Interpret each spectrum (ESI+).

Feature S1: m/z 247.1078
247.1089=100 "C13H15N2O3+ precursor"
230.0796=3
229.0961=10 "C13H13N2O2+"
229.0611=7
219.1137=2 "C12H15N2O2+"
215.0484=7
203.1165=2
203.0818=2 "C11H11N2O2+"
201.1029=5 "C12H13N2O+"
190.0498=4 "C10H8NO3+"
185.0716=2 "C11H9N2O+"
175.0866=2 "C10H11N2O+"
158.0601=4 "C10H8NO+"
81.0336=2 "C5H5O+"
Result: The ion is C13H15N2O3+. Confidence 1.00. RT = 2.7 min

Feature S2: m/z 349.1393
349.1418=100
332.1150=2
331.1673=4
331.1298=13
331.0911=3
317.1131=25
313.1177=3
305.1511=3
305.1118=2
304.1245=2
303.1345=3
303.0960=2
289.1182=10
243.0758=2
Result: Unknown. RT = 2.7 min

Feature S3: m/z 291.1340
291.1350=100 "C15H19N2O4+ precursor"
274.1085=2
273.1577=2
273.1232=32 "C15H17N2O3+"
273.0881=4
259.1143=2
255.1127=3 "C15H15N2O2+"
247.1447=4 "C14H19N2O2+"
245.1287=12 "C14H17N2O2+"
231.1129=2 "C13H15N2O2+"
229.1339=2 "C14H17N2O+"
139.0750=2 "C8H11O2+"
139.0587=2
138.0552=2 "C7H8NO2+"
Result: The ion is C15H19N2O4+. Confidence 0.98. RT = 2.7 min

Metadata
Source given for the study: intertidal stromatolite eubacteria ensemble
Mass spectrometer: Q Exactive
Material: pool water (dissolved organic matter)
Setting: stromatolite barrage pool
Method: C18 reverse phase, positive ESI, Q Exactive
Site: S2
Extract: methanol (100%)
Data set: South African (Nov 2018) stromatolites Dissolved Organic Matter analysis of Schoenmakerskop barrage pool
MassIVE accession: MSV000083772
